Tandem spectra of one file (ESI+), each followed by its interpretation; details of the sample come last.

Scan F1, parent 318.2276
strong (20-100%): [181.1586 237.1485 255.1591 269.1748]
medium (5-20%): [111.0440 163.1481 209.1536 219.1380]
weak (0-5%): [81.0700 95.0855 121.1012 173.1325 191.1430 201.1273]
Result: Ion formula C16H32NO5+; adduct and structure open. Estimated probability 0.99. Retention time: 606 s.
Peak formulas, by exact mass: 269.1748 C15H25O4+ (loss of CH7NO); 255.1591 C14H23O4+ (loss of C2H9NO); 237.1485 C14H21O3+ (loss of C2H11NO2); 219.1380 C14H19O2+ (loss of C2H13NO3); 209.1536 C13H21O2+ (loss of C3H11NO3); 191.1430 C13H19O+ (loss of C3H13NO4); 181.1586 C12H21O+ (loss of C4H11NO4); 173.1325 C13H17+ (loss of C3H15NO5); 163.1481 C12H19+ (loss of C4H13NO5); 121.1012 C9H13+ (loss of C7H19NO5); 111.0440 C6H7O2+; 95.0855 C7H11+; 81.0700 C6H9+

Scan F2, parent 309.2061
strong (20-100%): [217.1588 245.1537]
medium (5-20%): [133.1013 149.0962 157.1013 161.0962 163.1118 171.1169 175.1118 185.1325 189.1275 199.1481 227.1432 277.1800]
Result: Ion formula C18H29O4+; adduct and structure open. Estimated probability 1.00. Retention time: 591 s.
Peak formulas, by exact mass: 277.1800 C17H25O3+ (loss of CH4O); 245.1537 C16H21O2+ (loss of C2H8O2); 227.1432 C16H19O+ (loss of C2H10O3); 217.1588 C15H21O+ (loss of C3H8O3); 199.1481 C15H19+ (loss of C3H10O4); 189.1275 C13H17O+ (loss of C5H12O3); 175.1118 C12H15O+ (loss of C6H14O3); 163.1118 C11H15O+ (loss of C7H14O3); 161.0962 C11H13O+ (loss of C7H16O3); 157.1013 C12H13+ (loss of C6H16O4); 149.0962 C10H13O+ (loss of C8H16O3); 133.1013 C10H13+ (loss of C8H16O4)

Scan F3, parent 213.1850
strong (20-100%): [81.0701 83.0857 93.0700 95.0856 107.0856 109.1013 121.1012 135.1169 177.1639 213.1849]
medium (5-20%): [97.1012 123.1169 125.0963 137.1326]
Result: Ion C13H25O2+, likely [M+H]+ of C13H24O2; structure open. Estimated probability 0.91. Retention time: 578 s.
Peak formulas, by exact mass: 213.1849 C13H25O2+ precursor; 177.1639 C13H21+ (loss of 2 H2O); 137.1326 C10H17+ (loss of C3H8O2); 135.1169 C10H15+ (loss of C3H10O2); 125.0963 C8H13O+ (loss of C5H12O); 123.1169 C9H15+ (loss of C4H10O2); 109.1013 C8H13+ (loss of C5H12O2); 107.0856 C8H11+ (loss of C5H14O2); 97.1012 C7H13+ (loss of C6H12O2); 95.0856 C7H11+ (loss of C6H14O2); 93.0700 C7H9+ (loss of C6H16O2); 83.0857 C6H11+ (loss of C7H14O2); 81.0701 C6H9+ (loss of C7H16O2)

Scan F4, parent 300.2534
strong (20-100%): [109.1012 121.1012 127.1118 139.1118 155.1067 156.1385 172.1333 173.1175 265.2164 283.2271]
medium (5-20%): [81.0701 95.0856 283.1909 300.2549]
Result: Ion formula C17H34NO3+; adduct and structure open. Estimated probability 0.99. Retention time: 606 s.
Peak formulas, by exact mass: 300.2549 C17H34NO3+ precursor; 283.2271 C17H31O3+ (loss of NH3); 265.2164 C17H29O2+ (loss of H2O + NH3); 173.1175 C9H17O3+ (loss of C8H17N); 172.1333 C9H18NO2+ (loss of C8H16O); 156.1385 C9H18NO+ (loss of C8H16O2); 155.1067 C9H15O2+ (loss of C8H19NO); 139.1118 C9H15O+ (loss of C8H19NO2); 127.1118 C8H15O+ (loss of C9H19NO2); 121.1012 C9H13+ (loss of C8H21NO3); 109.1012 C8H13+ (loss of C9H21NO3); 95.0856 C7H11+; 81.0701 C6H9+

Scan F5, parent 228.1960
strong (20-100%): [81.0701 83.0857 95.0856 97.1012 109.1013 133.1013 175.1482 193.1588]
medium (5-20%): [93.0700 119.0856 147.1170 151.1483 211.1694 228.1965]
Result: Ion formula C13H26NO2+; adduct and structure open. Likely class: Fatty Acyls. Estimated probability 1.00. Retention time: 570 s.
Peak formulas, by exact mass: 228.1965 C13H26NO2+ precursor; 211.1694 C13H23O2+ (loss of NH3); 193.1588 C13H21O+ (loss of H2O + NH3); 175.1482 C13H19+ (loss of 2 H2O + NH3); 151.1483 C11H19+ (loss of C2H7NO2); 147.1170 C11H15+ (loss of C2H11NO2); 133.1013 C10H13+ (loss of C3H13NO2); 119.0856 C9H11+ (loss of C4H15NO2); 109.1013 C8H13+ (loss of C5H13NO2); 97.1012 C7H13+ (loss of C6H13NO2); 95.0856 C7H11+ (loss of C6H15NO2); 93.0700 C7H9+ (loss of C6H17NO2); 83.0857 C6H11+ (loss of C7H15NO2); 81.0701 C6H9+ (loss of C7H17NO2)

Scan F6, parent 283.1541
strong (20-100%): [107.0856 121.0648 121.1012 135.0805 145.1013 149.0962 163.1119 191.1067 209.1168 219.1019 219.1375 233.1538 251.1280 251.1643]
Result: Ion formula C15H23O5+; adduct and structure open. Estimated probability 1.00. Retention time: 559 s.
Peak formulas, by exact mass: 251.1280 C14H19O4+ (loss of CH4O); 219.1375 C14H19O2+ (loss of CH2O2 + H2O); 219.1019 C13H15O3+ (loss of C2H8O2); 209.1168 C12H17O3+ (loss of C3H6O2); 191.1067 C12H15O2+ (loss of C3H8O3); 163.1119 C11H15O+ (loss of C4H8O4); 149.0962 C10H13O+ (loss of C5H10O4); 145.1013 C11H13+ (loss of C4H10O5); 135.0805 C9H11O+ (loss of C6H12O4); 121.1012 C9H13+ (loss of C6H10O5); 121.0648 C8H9O+ (loss of C7H14O4); 107.0856 C8H11+ (loss of C7H12O5)

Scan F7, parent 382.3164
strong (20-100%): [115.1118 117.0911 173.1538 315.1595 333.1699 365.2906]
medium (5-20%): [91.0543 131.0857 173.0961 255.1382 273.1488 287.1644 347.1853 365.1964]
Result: Ion C19H44NO6+, likely [M+NH4]+ of C19H40O6; structure open. Likely class: Organooxygen compounds. Estimated probability 0.96. Retention time: 589 s.
Peak formulas, by exact mass: 365.2906 C19H41O6+ (loss of NH3); 173.1538 C10H21O2+; 131.0857 C10H11+; 117.0911 C6H13O2+; 115.1118 C7H15O+; 91.0543 C7H7+

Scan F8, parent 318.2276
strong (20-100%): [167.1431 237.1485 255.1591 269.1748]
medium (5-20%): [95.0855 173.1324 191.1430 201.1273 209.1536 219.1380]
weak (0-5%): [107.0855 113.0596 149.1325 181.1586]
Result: Ion formula C16H32NO5+; adduct and structure open. Estimated probability 1.00. Retention time: 598 s.
Peak formulas, by exact mass: 269.1748 C15H25O4+ (loss of CH7NO); 255.1591 C14H23O4+ (loss of C2H9NO); 237.1485 C14H21O3+ (loss of C2H11NO2); 219.1380 C14H19O2+ (loss of C2H13NO3); 209.1536 C13H21O2+ (loss of C3H11NO3); 201.1273 C14H17O+ (loss of C2H15NO4); 191.1430 C13H19O+ (loss of C3H13NO4); 181.1586 C12H21O+ (loss of C4H11NO4); 173.1324 C13H17+ (loss of C3H15NO5); 167.1431 C11H19O+ (loss of C5H13NO4); 149.1325 C11H17+ (loss of C5H15NO5); 113.0596 C6H9O2+; 107.0855 C8H11+; 95.0855 C7H11+

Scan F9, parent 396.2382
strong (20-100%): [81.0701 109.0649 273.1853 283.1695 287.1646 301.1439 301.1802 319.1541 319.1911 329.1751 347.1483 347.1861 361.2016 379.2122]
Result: Ion C21H34NO6+, likely [M+NH4]+ of C21H30O6; structure open. Estimated probability 0.98. Retention time: 567 s.
Peak formulas, by exact mass: 379.2122 C21H31O6+ (loss of NH3); 361.2016 C21H29O5+ (loss of H2O + NH3); 347.1861 C20H27O5+ (loss of CH7NO); 329.1751 C20H25O4+ (loss of CH9NO2); 319.1911 C19H27O4+ (loss of C2H7NO2); 319.1541 C18H23O5+ (loss of C3H11NO); 301.1802 C19H25O3+ (loss of C2H9NO3); 301.1439 C18H21O4+ (loss of C3H13NO2); 287.1646 C18H23O3+ (loss of C3H11NO3); 283.1695 C19H23O2+ (loss of C2H11NO4); 273.1853 C18H25O2+ (loss of C3H9NO4); 109.0649 C7H9O+; 81.0701 C6H9+

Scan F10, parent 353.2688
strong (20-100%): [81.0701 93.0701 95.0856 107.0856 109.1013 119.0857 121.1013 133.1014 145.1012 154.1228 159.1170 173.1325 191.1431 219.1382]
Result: Ion C21H37O4+, likely [M+H]+ of C21H36O4; structure open. Estimated probability 0.92. Retention time: 600 s.
Peak formulas, by exact mass: 191.1431 C13H19O+ (loss of C8H18O3); 173.1325 C13H17+ (loss of C8H20O4); 159.1170 C12H15+ (loss of C9H22O4); 145.1012 C11H13+; 133.1014 C10H13+; 121.1013 C9H13+; 119.0857 C9H11+; 109.1013 C8H13+; 107.0856 C8H11+; 95.0856 C7H11+; 93.0701 C7H9+; 81.0701 C6H9+

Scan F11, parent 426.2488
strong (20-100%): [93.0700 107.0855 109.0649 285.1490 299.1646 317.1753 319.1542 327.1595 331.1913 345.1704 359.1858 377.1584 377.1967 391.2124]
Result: Ion C22H36NO7+, likely [M+NH4]+ of C22H32O7; structure open. Estimated probability 0.95. Retention time: 572 s.
Peak formulas, by exact mass: 391.2124 C22H31O6+ (loss of H2O + NH3); 377.1967 C21H29O6+ (loss of CH7NO); 359.1858 C21H27O5+ (loss of CH9NO2); 345.1704 C20H25O5+ (loss of C2H11NO2); 331.1913 C20H27O4+ (loss of C2H9NO3); 327.1595 C20H23O4+ (loss of C2H13NO3); 317.1753 C19H25O4+ (loss of C3H11NO3); 299.1646 C19H23O3+ (loss of C3H13NO4); 109.0649 C7H9O+; 107.0855 C8H11+; 93.0700 C7H9+

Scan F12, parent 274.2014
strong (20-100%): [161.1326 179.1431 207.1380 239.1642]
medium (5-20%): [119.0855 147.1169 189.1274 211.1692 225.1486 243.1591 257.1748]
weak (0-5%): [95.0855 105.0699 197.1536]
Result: Ion formula C14H28NO4+; adduct and structure open. Estimated probability 1.00. Retention time: 571 s.
Peak formulas, by exact mass: 257.1748 C14H25O4+ (loss of NH3); 243.1591 C13H23O4+ (loss of CH5N); 239.1642 C14H23O3+ (loss of H2O + NH3); 225.1486 C13H21O3+ (loss of CH7NO); 211.1692 C13H23O2+ (loss of CH5NO2); 207.1380 C13H19O2+ (loss of CH9NO2); 189.1274 C13H17O+ (loss of CH11NO3); 179.1431 C12H19O+ (loss of C2H9NO3); 161.1326 C12H17+ (loss of C2H11NO4); 147.1169 C11H15+ (loss of C3H13NO4); 119.0855 C9H11+ (loss of C5H17NO4); 95.0855 C7H11+ (loss of C7H17NO4)

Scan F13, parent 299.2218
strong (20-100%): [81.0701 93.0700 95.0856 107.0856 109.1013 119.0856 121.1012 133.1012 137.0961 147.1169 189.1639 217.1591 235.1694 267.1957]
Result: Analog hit: methyl (2E,6E,10R)-10,11-dihydroxy-3,7,11-trimethyldodeca-2,6-dienoate | COC(=O)C=C(C)CCC=C(C)CCC(O)C(C)(C)O | [M+H]+ | delta +14.0157 | +CH2. That gives C17H30O4 ([M+H]+). Treat the relationship as a lead only. Retention time: 594 s.
Peak formulas, by exact mass: 267.1957 C16H27O3+ (loss of CH4O); 235.1694 C15H23O2+ (loss of C2H8O2); 217.1591 C15H21O+ (loss of C2H10O3); 189.1639 C14H21+ (loss of C3H10O4); 147.1169 C11H15+ (loss of C6H16O4); 137.0961 C9H13O+ (loss of C8H18O3); 133.1012 C10H13+ (loss of C7H18O4); 121.1012 C9H13+ (loss of C8H18O4); 119.0856 C9H11+ (loss of C8H20O4); 109.1013 C8H13+ (loss of C9H18O4); 107.0856 C8H11+ (loss of C9H20O4); 95.0856 C7H11+; 93.0700 C7H9+; 81.0701 C6H9+

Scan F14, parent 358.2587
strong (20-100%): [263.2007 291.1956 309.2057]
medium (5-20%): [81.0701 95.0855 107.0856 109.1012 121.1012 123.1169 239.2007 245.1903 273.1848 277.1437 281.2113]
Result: Ion formula C19H36NO5+; adduct and structure open. Estimated probability 1.00. Retention time: 604 s.
Peak formulas, by exact mass: 309.2057 C18H29O4+ (loss of CH7NO); 291.1956 C18H27O3+ (loss of CH9NO2); 281.2113 C17H29O3+ (loss of C2H7NO2); 273.1848 C18H25O2+ (loss of CH11NO3); 263.2007 C17H27O2+ (loss of C2H9NO3); 245.1903 C17H25O+ (loss of C2H11NO4); 239.2007 C15H27O2+ (loss of C4H9NO3); 123.1169 C9H15+; 121.1012 C9H13+; 109.1012 C8H13+; 107.0856 C8H11+; 95.0855 C7H11+; 81.0701 C6H9+

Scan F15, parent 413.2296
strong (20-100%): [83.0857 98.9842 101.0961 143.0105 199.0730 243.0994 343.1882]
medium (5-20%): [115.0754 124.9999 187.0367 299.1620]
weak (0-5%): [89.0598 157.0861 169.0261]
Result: Ion C18H38O8P+, likely [M+H]+ of C18H37O8P; structure open. Likely class: Organic phosphoric acids and derivatives. Estimated probability 0.87. Retention time: 570 s.
Peak formulas, by exact mass: 343.1882 C14H32O7P+ (loss of C4H6O); 299.1620 C12H28O6P+ (loss of C6H10O2); 243.0994 C8H20O6P+ (loss of C10H18O2); 199.0730 C6H16O5P+; 187.0367 C4H12O6P+; 169.0261 C4H10O5P+; 157.0861 C8H13O3+; 143.0105 C2H8O5P+; 124.9999 C2H6O4P+; 115.0754 C6H11O2+; 101.0961 C6H13O+; 98.9842 H4O4P+; 89.0598 C4H9O2+; 83.0857 C6H11+
Structure candidates for C18H37O8P [M+H]+, most likely first: bis(2-butoxyethyl) 2-(4-oxobutoxy)ethyl phosphate, CCCCOCCOP(=O)(OCCOCCCC)OCCOCCCC=O: 0.07; CCCCOCCOP(=O)(OCCOCCCC)OCCOCCC(C)=O (in silico): 0.07; not listed: 0.86

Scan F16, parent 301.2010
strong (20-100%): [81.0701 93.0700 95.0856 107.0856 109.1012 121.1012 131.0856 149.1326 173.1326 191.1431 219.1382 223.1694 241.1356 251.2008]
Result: Ion C16H29O5+, likely [M+H]+ of C16H28O5; structure open. Estimated probability 0.93. Retention time: 588 s.
Peak formulas, by exact mass: 223.1694 C14H23O2+ (loss of C2H6O3); 219.1382 C14H19O2+ (loss of C2H10O3); 191.1431 C13H19O+ (loss of C3H10O4); 173.1326 C13H17+ (loss of C3H12O5); 149.1326 C11H17+ (loss of C5H12O5); 131.0856 C10H11+ (loss of C6H18O5); 121.1012 C9H13+ (loss of C7H16O5); 109.1012 C8H13+ (loss of C8H16O5); 107.0856 C8H11+ (loss of C8H18O5); 95.0856 C7H11+; 93.0700 C7H9+; 81.0701 C6H9+

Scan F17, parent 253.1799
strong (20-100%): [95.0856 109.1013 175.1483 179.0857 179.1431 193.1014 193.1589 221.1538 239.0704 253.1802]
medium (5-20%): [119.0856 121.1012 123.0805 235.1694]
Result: Ion formula C15H25O3+; adduct and structure open. Estimated probability 1.00. Retention time: 598 s.
Peak formulas, by exact mass: 253.1802 C15H25O3+ precursor; 235.1694 C15H23O2+ (loss of H2O); 221.1538 C14H21O2+ (loss of CH4O); 193.1589 C13H21O+ (loss of C2H4O2); 179.1431 C12H19O+ (loss of C3H6O2); 175.1483 C13H19+ (loss of C2H6O3); 123.0805 C8H11O+ (loss of C7H14O2); 121.1012 C9H13+ (loss of C6H12O3); 119.0856 C9H11+ (loss of C6H14O3); 109.1013 C8H13+ (loss of C7H12O3); 95.0856 C7H11+ (loss of C8H14O3)

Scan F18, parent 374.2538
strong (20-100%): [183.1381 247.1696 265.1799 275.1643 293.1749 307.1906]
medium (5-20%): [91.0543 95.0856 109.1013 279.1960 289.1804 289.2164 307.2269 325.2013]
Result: Ion C19H36NO6+, likely [M+NH4]+ of C19H32O6; structure open. Estimated probability 0.98. Retention time: 600 s.
Peak formulas, by exact mass: 325.2013 C18H29O5+ (loss of CH7NO); 307.1906 C18H27O4+ (loss of CH9NO2); 293.1749 C17H25O4+ (loss of C2H11NO2); 289.1804 C18H25O3+ (loss of CH11NO3); 279.1960 C17H27O3+ (loss of C2H9NO3); 275.1643 C17H23O3+ (loss of C2H13NO3); 265.1799 C16H25O3+ (loss of C3H11NO3); 247.1696 C16H23O2+ (loss of C3H13NO4); 183.1381 C11H19O2+ (loss of C8H17NO4); 109.1013 C8H13+; 95.0856 C7H11+; 91.0543 C7H7+

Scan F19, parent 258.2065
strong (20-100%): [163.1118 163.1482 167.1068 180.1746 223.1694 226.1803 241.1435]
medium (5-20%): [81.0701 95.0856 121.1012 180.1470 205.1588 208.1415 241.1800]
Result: Ion formula C14H28NO3+; adduct and structure open. Estimated probability 1.00. Retention time: 562 s.
Peak formulas, by exact mass: 241.1800 C14H25O3+ (loss of NH3); 226.1803 C13H24NO2+ (loss of CH4O); 223.1694 C14H23O2+ (loss of H2O + NH3); 205.1588 C14H21O+ (loss of 2 H2O + NH3); 180.1746 C12H22N+ (loss of C2H6O3); 163.1482 C12H19+ (loss of C2H9NO3); 163.1118 C11H15O+ (loss of C3H13NO2); 121.1012 C9H13+ (loss of C5H15NO3); 95.0856 C7H11+ (loss of C7H17NO3); 81.0701 C6H9+ (loss of C8H19NO3)

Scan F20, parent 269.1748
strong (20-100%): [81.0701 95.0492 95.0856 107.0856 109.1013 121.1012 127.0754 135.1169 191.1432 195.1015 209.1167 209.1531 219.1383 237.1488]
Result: Ion formula C15H25O4+; adduct and structure open. Estimated probability 1.00. Retention time: 573 s.
Peak formulas, by exact mass: 237.1488 C14H21O3+ (loss of CH4O); 219.1383 C14H19O2+ (loss of CH6O2); 209.1531 C13H21O2+ (loss of C2H4O2); 209.1167 C12H17O3+ (loss of C3H8O); 195.1015 C11H15O3+ (loss of C4H10O); 191.1432 C13H19O+ (loss of C2H6O3); 135.1169 C10H15+ (loss of C5H10O4); 127.0754 C7H11O2+ (loss of C8H14O2); 121.1012 C9H13+ (loss of C6H12O4); 109.1013 C8H13+ (loss of C7H12O4); 107.0856 C8H11+ (loss of C7H14O4); 95.0856 C7H11+ (loss of C8H14O4); 95.0492 C6H7O+ (loss of C9H18O3); 81.0701 C6H9+ (loss of C9H16O4)

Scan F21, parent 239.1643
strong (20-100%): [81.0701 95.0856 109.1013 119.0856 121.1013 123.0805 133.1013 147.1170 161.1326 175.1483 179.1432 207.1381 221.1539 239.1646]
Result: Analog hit: Methyl jasmonate | CCC=CCC1C(=O)CCC1CC(=O)OC | [M+H]+ | delta +14.0157 | +CH2. Likely C14H22O3, observed as [M+H]+. The link is tentative. Retention time: 594 s.
Peak formulas, by exact mass: 239.1646 C14H23O3+ precursor; 221.1539 C14H21O2+ (loss of H2O); 207.1381 C13H19O2+ (loss of CH4O); 179.1432 C12H19O+ (loss of C2H4O2); 175.1483 C13H19+ (loss of CH2O2 + H2O); 161.1326 C12H17+ (loss of C2H6O3); 147.1170 C11H15+ (loss of C3H8O3); 133.1013 C10H13+ (loss of C4H10O3); 123.0805 C8H11O+ (loss of C6H12O2); 121.1013 C9H13+ (loss of C5H10O3); 119.0856 C9H11+ (loss of C5H12O3); 109.1013 C8H13+ (loss of C6H10O3); 95.0856 C7H11+ (loss of C7H12O3); 81.0701 C6H9+ (loss of C8H14O3)

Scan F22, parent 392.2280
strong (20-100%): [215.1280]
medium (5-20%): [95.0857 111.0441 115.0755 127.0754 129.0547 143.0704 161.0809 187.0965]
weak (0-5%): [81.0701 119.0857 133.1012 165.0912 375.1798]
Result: Ion C18H34NO8+, likely [M+NH4]+ of C18H30O8; structure open. Estimated probability 0.96. Retention time: 580 s.
Peak formulas, by exact mass: 215.1280 C11H19O4+ (loss of C7H15NO4); 187.0965 C9H15O4+; 165.0912 C10H13O2+; 161.0809 C7H13O4+; 143.0704 C7H11O3+; 133.1012 C10H13+; 129.0547 C6H9O3+; 127.0754 C7H11O2+; 119.0857 C9H11+; 115.0755 C6H11O2+; 111.0441 C6H7O2+; 95.0857 C7H11+; 81.0701 C6H9+

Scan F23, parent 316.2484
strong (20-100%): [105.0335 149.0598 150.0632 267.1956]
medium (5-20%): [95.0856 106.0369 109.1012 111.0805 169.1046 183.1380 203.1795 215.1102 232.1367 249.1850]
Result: Ion C17H34NO4+, likely [M+NH4]+ of C17H30O4; structure open. Estimated probability 0.94. Retention time: 599 s.
Peak formulas, by exact mass: 267.1956 C16H27O3+ (loss of CH7NO); 249.1850 C16H25O2+ (loss of CH9NO2); 203.1795 C15H23+ (loss of C2H11NO4); 183.1380 C11H19O2+ (loss of C6H15NO2); 149.0598 C9H9O2+ (loss of C8H25NO2); 111.0805 C7H11O+; 109.1012 C8H13+; 105.0335 C7H5O+; 95.0856 C7H11+

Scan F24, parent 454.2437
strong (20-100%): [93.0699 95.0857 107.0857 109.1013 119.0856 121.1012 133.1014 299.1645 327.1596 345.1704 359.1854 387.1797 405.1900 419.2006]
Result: Ion C23H36NO8+, likely [M+NH4]+ of C23H32O8; structure open. Estimated probability 0.95. Retention time: 569 s.
Peak formulas, by exact mass: 405.1900 C22H29O7+ (loss of CH7NO); 387.1797 C22H27O6+ (loss of CH9NO2); 359.1854 C21H27O5+ (loss of C2H9NO3); 345.1704 C20H25O5+ (loss of C3H11NO3); 327.1596 C20H23O4+ (loss of C3H13NO4); 133.1014 C10H13+; 121.1012 C9H13+; 119.0856 C9H11+; 109.1013 C8H13+; 107.0857 C8H11+; 95.0857 C7H11+; 93.0699 C7H9+

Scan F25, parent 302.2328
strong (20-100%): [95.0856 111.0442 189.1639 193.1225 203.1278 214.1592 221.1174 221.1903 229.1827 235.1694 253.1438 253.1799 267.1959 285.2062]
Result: Ion formula C16H32NO4+; adduct and structure open. Estimated probability 0.96. Retention time: 573 s.
Peak formulas, by exact mass: 285.2062 C16H29O4+ (loss of NH3); 267.1959 C16H27O3+ (loss of H2O + NH3); 253.1799 C15H25O3+ (loss of CH7NO); 235.1694 C15H23O2+ (loss of CH9NO2); 229.1827 C16H23N+•; 221.1903 C15H25O+ (loss of CH7NO3); 214.1592 C15H20N+ (loss of CH12O4); 203.1278 C10H19O4+ (loss of C6H13N); 189.1639 C14H21+ (loss of C2H11NO4); 111.0442 C6H7O2+ (loss of C10H25NO2); 95.0856 C7H11+

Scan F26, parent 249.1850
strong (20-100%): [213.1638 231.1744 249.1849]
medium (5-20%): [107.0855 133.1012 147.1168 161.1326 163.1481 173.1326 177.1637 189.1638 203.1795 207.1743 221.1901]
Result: Ion formula C16H25O2+; adduct and structure open. Estimated probability 1.00. Retention time: 599 s.
Peak formulas, by exact mass: 249.1849 C16H25O2+ precursor; 231.1744 C16H23O+ (loss of H2O); 221.1901 C15H25O+ (loss of CO); 213.1638 C16H21+ (loss of 2 H2O); 207.1743 C14H23O+ (loss of C2H2O); 203.1795 C15H23+ (loss of CH2O2); 189.1638 C14H21+ (loss of C2H4O2); 177.1637 C13H21+ (loss of C3H4O2); 173.1326 C13H17+ (loss of C3H8O2); 163.1481 C12H19+ (loss of C4H6O2); 161.1326 C12H17+ (loss of C4H8O2); 147.1168 C11H15+ (loss of C5H10O2); 133.1012 C10H13+ (loss of C6H12O2); 107.0855 C8H11+ (loss of C8H14O2)

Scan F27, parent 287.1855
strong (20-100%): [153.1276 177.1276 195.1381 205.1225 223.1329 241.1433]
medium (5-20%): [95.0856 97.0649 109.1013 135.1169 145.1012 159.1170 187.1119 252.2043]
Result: Ion C15H27O5+, likely [M+H]+ of C15H26O5; structure open. Estimated probability 0.98. Retention time: 575 s.
Peak formulas, by exact mass: 241.1433 C13H21O4+ (loss of C2H6O); 223.1329 C13H19O3+ (loss of C2H8O2); 205.1225 C13H17O2+ (loss of C2H10O3); 195.1381 C12H19O2+ (loss of C3H8O3); 187.1119 C13H15O+ (loss of C2H12O4); 177.1276 C12H17O+ (loss of C3H10O4); 159.1170 C12H15+ (loss of C3H12O5); 153.1276 C10H17O+ (loss of C5H10O4); 145.1012 C11H13+ (loss of C4H14O5); 135.1169 C10H15+ (loss of C5H12O5); 109.1013 C8H13+ (loss of C7H14O5); 97.0649 C6H9O+ (loss of C9H18O4); 95.0856 C7H11+ (loss of C8H16O5)

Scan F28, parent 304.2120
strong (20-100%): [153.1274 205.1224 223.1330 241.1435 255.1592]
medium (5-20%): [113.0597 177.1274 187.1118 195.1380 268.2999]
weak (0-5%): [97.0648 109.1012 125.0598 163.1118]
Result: Ion formula C15H30NO5+; adduct and structure open. Estimated probability 1.00. Retention time: 574 s.
Peak formulas, by exact mass: 255.1592 C14H23O4+ (loss of CH7NO); 241.1435 C13H21O4+ (loss of C2H9NO); 223.1330 C13H19O3+ (loss of C2H11NO2); 205.1224 C13H17O2+ (loss of C2H13NO3); 195.1380 C12H19O2+ (loss of C3H11NO3); 187.1118 C13H15O+ (loss of C2H15NO4); 177.1274 C12H17O+ (loss of C3H13NO4); 163.1118 C11H15O+ (loss of C4H15NO4); 153.1274 C10H17O+ (loss of C5H13NO4); 125.0598 C7H9O2+ (loss of C8H21NO3); 113.0597 C6H9O2+ (loss of C9H21NO3); 109.1012 C8H13+ (loss of C7H17NO5); 97.0648 C6H9O+

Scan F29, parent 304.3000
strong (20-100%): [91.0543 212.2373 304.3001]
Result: Ion formula C21H38N+; adduct and structure open. Estimated probability 1.00. Retention time: 591 s.
Peak formulas, by exact mass: 304.3001 C21H38N+ precursor; 212.2373 C14H30N+ (loss of C7H8); 91.0543 C7H7+

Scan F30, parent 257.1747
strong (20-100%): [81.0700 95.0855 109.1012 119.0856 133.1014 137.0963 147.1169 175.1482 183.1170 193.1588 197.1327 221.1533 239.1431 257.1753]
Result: Ion formula C14H25O4+; adduct and structure open. Estimated probability 1.00. Retention time: 603 s.
Peak formulas, by exact mass: 257.1753 C14H25O4+ precursor; 221.1533 C14H21O2+ (loss of 2 H2O); 193.1588 C13H21O+ (loss of CH2O2 + H2O); 175.1482 C13H19+ (loss of CH6O4); 147.1169 C11H15+ (loss of C3H10O4); 137.0963 C9H13O+ (loss of C5H12O3); 133.1014 C10H13+ (loss of C4H12O4); 119.0856 C9H11+ (loss of C5H14O4); 109.1012 C8H13+ (loss of C6H12O4); 95.0855 C7H11+ (loss of C7H14O4); 81.0700 C6H9+ (loss of C8H16O4)

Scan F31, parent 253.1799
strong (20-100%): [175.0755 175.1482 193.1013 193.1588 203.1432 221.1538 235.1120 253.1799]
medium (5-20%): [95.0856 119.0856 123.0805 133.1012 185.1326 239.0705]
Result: Ion formula C15H25O3+; adduct and structure open. Estimated probability 1.00. Retention time: 592 s.
Peak formulas, by exact mass: 253.1799 C15H25O3+ precursor; 221.1538 C14H21O2+ (loss of CH4O); 203.1432 C14H19O+ (loss of CH6O2); 193.1588 C13H21O+ (loss of C2H4O2); 185.1326 C14H17+ (loss of CH8O3); 175.1482 C13H19+ (loss of C2H6O3); 133.1012 C10H13+ (loss of C5H12O3); 123.0805 C8H11O+ (loss of C7H14O2); 119.0856 C9H11+ (loss of C6H14O3); 95.0856 C7H11+ (loss of C8H14O3)

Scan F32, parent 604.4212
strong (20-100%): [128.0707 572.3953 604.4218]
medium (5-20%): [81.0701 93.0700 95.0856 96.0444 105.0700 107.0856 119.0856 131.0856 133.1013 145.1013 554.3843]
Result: Ion formula C35H58NO7+; adduct and structure open. Estimated probability 0.99. Retention time: 566 s.
Peak formulas, by exact mass: 604.4218 C35H58NO7+ precursor; 572.3953 C34H54NO6+ (loss of CH4O); 554.3843 C34H52NO5+ (loss of CH6O2); 145.1013 C11H13+; 133.1013 C10H13+; 131.0856 C10H11+; 128.0707 C6H10NO2+; 119.0856 C9H11+; 107.0856 C8H11+; 105.0700 C8H9+; 96.0444 C5H6NO+; 95.0856 C7H11+; 93.0700 C7H9+; 81.0701 C6H9+

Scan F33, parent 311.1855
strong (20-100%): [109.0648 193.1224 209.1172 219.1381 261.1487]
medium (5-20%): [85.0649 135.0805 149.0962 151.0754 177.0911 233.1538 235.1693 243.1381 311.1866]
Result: Ion formula C17H27O5+; adduct and structure open. Estimated probability 1.00. Retention time: 576 s.
Peak formulas, by exact mass: 311.1866 C17H27O5+ precursor; 261.1487 C16H21O3+ (loss of CH6O2); 243.1381 C16H19O2+ (loss of CH8O3); 235.1693 C15H23O2+ (loss of C2H4O3); 233.1538 C15H21O2+ (loss of C2H6O3); 219.1381 C14H19O2+ (loss of C3H8O3); 209.1172 C12H17O3+ (loss of C5H10O2); 193.1224 C12H17O2+ (loss of C5H10O3); 177.0911 C11H13O2+ (loss of C6H14O3); 151.0754 C9H11O2+ (loss of C8H16O3); 149.0962 C10H13O+ (loss of C7H14O4); 135.0805 C9H11O+ (loss of C8H16O4); 109.0648 C7H9O+; 85.0649 C5H9O+

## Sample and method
Instrument: Q Exactive
Preparation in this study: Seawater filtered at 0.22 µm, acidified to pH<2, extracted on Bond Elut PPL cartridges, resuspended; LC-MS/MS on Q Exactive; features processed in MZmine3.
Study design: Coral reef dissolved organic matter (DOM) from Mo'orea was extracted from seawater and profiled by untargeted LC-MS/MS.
Run type: standard
Method: Q Exactive LC-MS/MS, PPL extract
Project: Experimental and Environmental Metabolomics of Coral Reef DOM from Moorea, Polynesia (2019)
